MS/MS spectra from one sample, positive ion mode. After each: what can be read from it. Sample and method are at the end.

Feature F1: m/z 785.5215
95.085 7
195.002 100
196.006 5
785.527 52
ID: Best ion formula, uncertain: C41H79NaO10P+. Elutes at 19.2 min.
Peak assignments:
- m/z 785.527 precursor
- m/z 195.002 C3H9NaO6P+
- m/z 95.085 C7H11+

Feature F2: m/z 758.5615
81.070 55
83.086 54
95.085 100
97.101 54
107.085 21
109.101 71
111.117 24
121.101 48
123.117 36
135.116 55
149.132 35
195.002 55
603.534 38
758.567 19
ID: C42H81NO8P+; most likely C42H80NO8P as [M+H]+. No structure assigned. Likely class: Glycerophospholipids. Confidence 0.98. Elutes at 19.3 min.
Peak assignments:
- m/z 758.567 precursor
- m/z 603.534 C39H71O4+
- m/z 149.132 C11H17+
- m/z 135.116 C10H15+
- m/z 123.117 C9H15+
- m/z 121.101 C9H13+
- m/z 111.117 C8H15+
- m/z 109.101 C8H13+
- m/z 107.085 C8H11+
- m/z 97.101 C7H13+
- m/z 95.085 C7H11+
- m/z 83.086 C6H11+
- m/z 81.070 C6H9+

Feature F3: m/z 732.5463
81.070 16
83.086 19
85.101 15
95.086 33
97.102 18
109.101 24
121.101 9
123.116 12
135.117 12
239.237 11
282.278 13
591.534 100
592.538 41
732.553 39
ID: C40H79NO8P+; most likely C40H78NO8P as [M+H]+. No structure assigned. Likely class: Glycerophospholipids. Confidence 0.99. Elutes at 22.8 min.
Peak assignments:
- m/z 732.553 precursor
- m/z 591.534 C38H71O4+
- m/z 282.278 C18H36NO+
- m/z 239.237 C16H31O+
- m/z 135.117 C10H15+
- m/z 123.116 C9H15+
- m/z 121.101 C9H13+
- m/z 109.101 C8H13+
- m/z 97.102 C7H13+
- m/z 95.086 C7H11+
- m/z 85.101 C6H13+
- m/z 83.086 C6H11+
- m/z 81.070 C6H9+

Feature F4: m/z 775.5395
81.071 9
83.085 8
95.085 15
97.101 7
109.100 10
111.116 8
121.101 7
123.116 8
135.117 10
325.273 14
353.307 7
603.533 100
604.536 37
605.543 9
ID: C42H80O10P+; most likely C42H79O10P as [M+H]+. No structure assigned. Likely class: Glycerophospholipids. Confidence 1.00. Elutes at 17.2 min.
Peak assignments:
- m/z 603.533 C39H71O4+
- m/z 353.307 C22H41O3+
- m/z 325.273 C20H37O3+
- m/z 135.117 C10H15+
- m/z 123.116 C9H15+
- m/z 121.101 C9H13+
- m/z 111.116 C8H15+
- m/z 109.100 C8H13+
- m/z 97.101 C7H13+
- m/z 95.085 C7H11+
- m/z 83.085 C6H11+
- m/z 81.071 C6H9+

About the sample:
Instrument: impact
Run type: blank
Project: Burkholderia trimethoprim LB
Accession: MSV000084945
